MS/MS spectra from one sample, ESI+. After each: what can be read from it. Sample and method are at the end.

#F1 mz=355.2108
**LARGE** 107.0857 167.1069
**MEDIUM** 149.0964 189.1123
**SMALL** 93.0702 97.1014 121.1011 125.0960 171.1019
Likely formula C19H30O6 ([M+H]+, ion C19H31O6+). tR 4.3 min.
Peaks: 189.1123 C9H17O4+; 171.1019 C9H15O3+; 167.1069 C10H15O2+; 149.0964 C10H13O+; 125.0960 C8H13O+; 121.1011 C9H13+; 107.0857 C8H11+; 97.1014 C7H13+; 93.0702 C7H9+

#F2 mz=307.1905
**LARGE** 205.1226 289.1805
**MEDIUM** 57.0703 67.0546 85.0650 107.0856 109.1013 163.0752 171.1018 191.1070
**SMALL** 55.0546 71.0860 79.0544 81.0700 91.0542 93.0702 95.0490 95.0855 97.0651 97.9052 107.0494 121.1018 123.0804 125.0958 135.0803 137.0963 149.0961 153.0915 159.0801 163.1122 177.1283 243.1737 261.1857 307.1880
Ion formula C18H27O4+; adduct and structure open. tR 4.3 min.
Peaks: 307.1880 C18H27O4+ (precursor); 289.1805 C18H25O3+; 261.1857 C17H25O2+; 243.1737 C17H23O+; 205.1226 C13H17O2+; 191.1070 C12H15O2+; 177.1283 C12H17O+; 171.1018 C9H15O3+; 163.1122 C11H15O+; 163.0752 C10H11O2+; 159.0801 C11H11O+; 153.0915 C9H13O2+; 149.0961 C10H13O+; 137.0963 C9H13O+; 135.0803 C9H11O+; 125.0958 C8H13O+; 123.0804 C8H11O+; 121.1018 C9H13+; 109.1013 C8H13+; 107.0856 C8H11+; 107.0494 C7H7O+; 97.0651 C6H9O+; 95.0855 C7H11+; 93.0702 C7H9+; 91.0542 C7H7+; 85.0650 C5H9O+; 81.0700 C6H9+; 79.0544 C6H7+; 71.0860 C5H11+; 67.0546 C5H7+; 57.0703 C4H9+; 55.0546 C4H7+

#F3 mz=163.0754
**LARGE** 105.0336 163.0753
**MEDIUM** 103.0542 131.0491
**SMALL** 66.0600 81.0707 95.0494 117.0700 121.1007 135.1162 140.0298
Ion formula C10H11O2+; adduct and structure open. tR 4.3 min.
Peaks: 163.0753 C10H11O2+ (precursor); 131.0491 C9H7O+; 117.0700 C9H9+; 105.0336 C7H5O+; 103.0542 C8H7+; 95.0494 C6H7O+

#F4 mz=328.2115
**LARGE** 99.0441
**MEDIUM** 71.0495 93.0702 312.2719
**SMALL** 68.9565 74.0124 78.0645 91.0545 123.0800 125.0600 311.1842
Likely formula C17H26O5 ([M+NH4]+, ion C17H30NO5+). tR 4.4 min.
Peaks: 125.0600 C7H9O2+; 99.0441 C5H7O2+; 93.0702 C7H9+; 91.0545 C7H7+; 71.0495 C4H7O+

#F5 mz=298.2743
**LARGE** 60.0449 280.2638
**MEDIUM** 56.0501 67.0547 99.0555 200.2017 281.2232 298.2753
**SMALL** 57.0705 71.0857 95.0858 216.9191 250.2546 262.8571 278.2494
Ion formula C18H36NO2+; adduct and structure open. tR 4.4 min.
Peaks: 298.2753 C18H36NO2+ (precursor); 280.2638 C18H34NO+; 200.2017 C12H26NO+; 95.0858 C7H11+; 67.0547 C5H7+; 60.0449 C2H6NO+; 57.0705 C4H9+; 56.0501 C3H6N+

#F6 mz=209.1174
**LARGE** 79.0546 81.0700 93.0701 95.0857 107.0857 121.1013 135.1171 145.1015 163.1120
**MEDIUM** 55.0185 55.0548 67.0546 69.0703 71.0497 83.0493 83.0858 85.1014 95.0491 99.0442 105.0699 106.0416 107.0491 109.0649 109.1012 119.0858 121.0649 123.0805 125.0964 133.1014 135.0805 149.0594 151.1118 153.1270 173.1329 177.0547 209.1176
Ion formula C12H17O3+; adduct and structure open. tR 4.6 min.
Peaks: 209.1176 C12H17O3+ (precursor); 163.1120 C11H15O+; 153.1270 C10H17O+; 151.1118 C10H15O+; 149.0594 C9H9O2+; 145.1015 C11H13+; 135.1171 C10H15+; 135.0805 C9H11O+; 133.1014 C10H13+; 125.0964 C8H13O+; 123.0805 C8H11O+; 121.1013 C9H13+; 121.0649 C8H9O+; 119.0858 C9H11+; 109.1012 C8H13+; 109.0649 C7H9O+; 107.0857 C8H11+; 107.0491 C7H7O+; 106.0416 C7H6O+•; 105.0699 C8H9+; 99.0442 C5H7O2+; 95.0857 C7H11+; 95.0491 C6H7O+; 93.0701 C7H9+; 85.1014 C6H13+; 83.0858 C6H11+; 83.0493 C5H7O+; 81.0700 C6H9+; 79.0546 C6H7+; 71.0497 C4H7O+; 69.0703 C5H9+; 67.0546 C5H7+; 55.0548 C4H7+; 55.0185 C3H3O+

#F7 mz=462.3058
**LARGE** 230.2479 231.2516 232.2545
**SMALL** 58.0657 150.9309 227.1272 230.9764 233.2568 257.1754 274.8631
No confident match or formula. tR 4.6 min.

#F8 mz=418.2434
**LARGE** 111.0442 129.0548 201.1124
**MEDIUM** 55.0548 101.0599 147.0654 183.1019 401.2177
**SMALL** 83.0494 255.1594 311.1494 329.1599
C20H32O8, [M+NH4]+: (AA-BD)2 cylic or an isomer (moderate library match). C1CCC(=O)OCCCCOC(=O)CCCCC(=O)OCCCCOC(=O)C1. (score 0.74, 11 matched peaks). tR 4.6 min.
Peaks: 401.2177 C20H33O8+; 255.1594 C14H23O4+; 201.1124 C10H17O4+; 183.1019 C10H15O3+; 147.0654 C6H11O4+; 129.0548 C6H9O3+; 111.0442 C6H7O2+; 101.0599 C5H9O2+; 83.0494 C5H7O+; 55.0548 C4H7+

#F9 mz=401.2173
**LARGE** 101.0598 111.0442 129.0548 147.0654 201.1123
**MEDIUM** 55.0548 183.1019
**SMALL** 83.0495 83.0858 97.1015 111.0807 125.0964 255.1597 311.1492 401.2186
Ion formula C20H33O8+; adduct and structure open. tR 4.6 min.
Peaks: 401.2186 C20H33O8+ (precursor); 255.1597 C14H23O4+; 201.1123 C10H17O4+; 183.1019 C10H15O3+; 147.0654 C6H11O4+; 129.0548 C6H9O3+; 125.0964 C8H13O+; 111.0442 C6H7O2+; 101.0598 C5H9O2+; 83.0858 C6H11+; 83.0495 C5H7O+; 55.0548 C4H7+

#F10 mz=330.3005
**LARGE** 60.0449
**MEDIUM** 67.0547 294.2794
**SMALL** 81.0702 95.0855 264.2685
Likely formula C19H39NO3 ([M+H]+, ion C19H40NO3+). tR 4.6 min.
Peaks: 294.2794 C19H36NO+; 264.2685 C18H34N+; 95.0855 C7H11+; 67.0547 C5H7+; 60.0449 C2H6NO+
Structure candidates for C19H39NO3 [M+H]+, most likely first: Penaresidin A, CCC(C)C(O)CCCCCCCCCCC1NC(CO)C1O 6%; CCC(C)CC(O)CCCCCCCCCC1NC(CO)C1O 4%; something else 90%

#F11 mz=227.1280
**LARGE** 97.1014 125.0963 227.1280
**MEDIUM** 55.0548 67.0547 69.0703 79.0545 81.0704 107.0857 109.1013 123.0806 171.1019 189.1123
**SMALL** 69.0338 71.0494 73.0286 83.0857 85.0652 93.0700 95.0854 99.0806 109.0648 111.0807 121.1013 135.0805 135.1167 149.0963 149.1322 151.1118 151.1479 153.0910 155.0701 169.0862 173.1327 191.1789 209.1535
Ion formula C12H19O4+; adduct and structure open. tR 4.7 min.
Peaks: 227.1280 C12H19O4+ (precursor); 189.1123 C9H17O4+; 171.1019 C9H15O3+; 169.0862 C9H13O3+; 155.0701 C8H11O3+; 153.0910 C9H13O2+; 151.1118 C10H15O+; 149.1322 C11H17+; 149.0963 C10H13O+; 135.1167 C10H15+; 135.0805 C9H11O+; 125.0963 C8H13O+; 123.0806 C8H11O+; 121.1013 C9H13+; 111.0807 C7H11O+; 109.1013 C8H13+; 109.0648 C7H9O+; 107.0857 C8H11+; 99.0806 C6H11O+; 97.1014 C7H13+; 95.0854 C7H11+; 93.0700 C7H9+; 85.0652 C5H9O+; 83.0857 C6H11+; 81.0704 C6H9+; 79.0545 C6H7+; 73.0286 C3H5O2+; 71.0494 C4H7O+; 69.0703 C5H9+; 69.0338 C4H5O+; 67.0547 C5H7+; 55.0548 C4H7+

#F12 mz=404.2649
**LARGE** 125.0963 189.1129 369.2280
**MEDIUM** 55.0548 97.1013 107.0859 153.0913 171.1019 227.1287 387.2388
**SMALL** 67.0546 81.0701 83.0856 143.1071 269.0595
Likely formula C20H34O7 ([M+NH4]+, ion C20H38NO7+). tR 4.8 min.
Peaks: 387.2388 C20H35O7+; 369.2280 C20H33O6+; 227.1287 C12H19O4+; 189.1129 C9H17O4+; 171.1019 C9H15O3+; 153.0913 C9H13O2+; 143.1071 C8H15O2+; 125.0963 C8H13O+; 107.0859 C8H11+; 97.1013 C7H13+; 83.0856 C6H11+; 81.0701 C6H9+; 67.0546 C5H7+; 55.0548 C4H7+

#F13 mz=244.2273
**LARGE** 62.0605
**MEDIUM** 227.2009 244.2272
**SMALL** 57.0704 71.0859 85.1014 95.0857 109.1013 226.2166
Neutral formula C14H29NO2 ([M+H]+); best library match N-lauroylethanolamine, SMILES CCCCCCCCCCCC(=O)NCCO. Lipid shorthand: NAE 12:0. Branching and double-bond position are not determined by this spectrum. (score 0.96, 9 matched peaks). tR 4.8 min.
Peaks: 244.2272 C14H30NO2+ (precursor); 227.2009 C14H27O2+; 226.2166 C14H28NO+; 109.1013 C8H13+; 95.0857 C7H11+; 71.0859 C5H11+; 62.0605 C2H8NO+; 57.0704 C4H9+

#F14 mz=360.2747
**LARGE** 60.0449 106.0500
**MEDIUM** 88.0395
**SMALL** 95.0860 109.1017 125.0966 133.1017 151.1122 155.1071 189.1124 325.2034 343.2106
Likely formula C19H37NO5 ([M+H]+, ion C19H38NO5+). tR 4.9 min.
Peaks: 189.1124 C9H17O4+; 155.1071 C9H15O2+; 151.1122 C10H15O+; 125.0966 C8H13O+; 109.1017 C8H13+; 106.0500 C3H8NO3+; 95.0860 C7H11+; 88.0395 C3H6NO2+; 60.0449 C2H6NO+
Structure candidates for C19H37NO5 [M+H]+, most likely first: O=C(CCCCCCCCCCCCCCCO)NC(CO)C(=O)O (in silico) 10%; 3-hydroxyhexadecanoyl serine, CCCCCCCCCCCCCC(O)CC(=O)NC(CO)C(=O)O (in silico) 4%; something else 86%

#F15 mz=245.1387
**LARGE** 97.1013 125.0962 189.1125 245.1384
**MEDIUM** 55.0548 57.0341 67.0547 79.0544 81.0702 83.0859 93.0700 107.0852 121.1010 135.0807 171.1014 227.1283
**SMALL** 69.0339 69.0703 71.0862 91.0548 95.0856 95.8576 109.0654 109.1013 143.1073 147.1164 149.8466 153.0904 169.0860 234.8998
Ion formula C12H21O5+; adduct and structure open. tR 4.9 min.
Peaks: 245.1384 C12H21O5+ (precursor); 227.1283 C12H19O4+; 189.1125 C9H17O4+; 171.1014 C9H15O3+; 169.0860 C9H13O3+; 153.0904 C9H13O2+; 147.1164 C11H15+; 143.1073 C8H15O2+; 135.0807 C9H11O+; 125.0962 C8H13O+; 121.1010 C9H13+; 109.1013 C8H13+; 109.0654 C7H9O+; 107.0852 C8H11+; 97.1013 C7H13+; 95.0856 C7H11+; 93.0700 C7H9+; 91.0548 C7H7+; 83.0859 C6H11+; 81.0702 C6H9+; 79.0544 C6H7+; 71.0862 C5H11+; 69.0703 C5H9+; 69.0339 C4H5O+; 67.0547 C5H7+; 57.0341 C3H5O+; 55.0548 C4H7+

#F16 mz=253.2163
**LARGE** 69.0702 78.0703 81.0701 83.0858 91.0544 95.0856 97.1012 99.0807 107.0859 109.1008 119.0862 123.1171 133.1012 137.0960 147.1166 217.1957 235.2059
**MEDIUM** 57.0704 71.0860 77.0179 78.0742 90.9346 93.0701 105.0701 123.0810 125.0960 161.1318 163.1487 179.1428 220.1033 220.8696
Ion formula C16H29O2+; adduct and structure open. tR 4.9 min.
Peaks: 235.2059 C16H27O+; 217.1957 C16H25+; 179.1428 C12H19O+; 163.1487 C12H19+; 137.0960 C9H13O+; 133.1012 C10H13+; 125.0960 C8H13O+; 123.1171 C9H15+; 123.0810 C8H11O+; 119.0862 C9H11+; 109.1008 C8H13+; 107.0859 C8H11+; 105.0701 C8H9+; 99.0807 C6H11O+; 97.1012 C7H13+; 95.0856 C7H11+; 93.0701 C7H9+; 91.0544 C7H7+; 83.0858 C6H11+; 81.0701 C6H9+; 71.0860 C5H11+; 69.0702 C5H9+; 57.0704 C4H9+

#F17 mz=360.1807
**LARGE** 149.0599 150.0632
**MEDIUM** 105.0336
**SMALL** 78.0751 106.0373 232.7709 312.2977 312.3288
Unassigned. tR 5.0 min.

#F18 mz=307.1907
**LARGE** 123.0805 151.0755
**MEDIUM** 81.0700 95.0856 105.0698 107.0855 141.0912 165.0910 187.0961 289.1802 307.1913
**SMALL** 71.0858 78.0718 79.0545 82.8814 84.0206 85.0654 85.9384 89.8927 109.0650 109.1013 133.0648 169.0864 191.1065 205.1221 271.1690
Ion formula C18H27O4+; adduct and structure open. tR 5.1 min.
Peaks: 307.1913 C18H27O4+ (precursor); 289.1802 C18H25O3+; 271.1690 C18H23O2+; 205.1221 C13H17O2+; 191.1065 C12H15O2+; 187.0961 C9H15O4+; 169.0864 C9H13O3+; 165.0910 C10H13O2+; 151.0755 C9H11O2+; 141.0912 C8H13O2+; 133.0648 C9H9O+; 123.0805 C8H11O+; 109.1013 C8H13+; 109.0650 C7H9O+; 107.0855 C8H11+; 105.0698 C8H9+; 95.0856 C7H11+; 81.0700 C6H9+; 79.0545 C6H7+; 71.0858 C5H11+

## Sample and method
Organism: Homo sapiens
Mass spectrometer: Q Exactive
Material: skin swab
Project: Pharm vs Control Skin study
Keywords: Skin, Metabolomics, Drugs
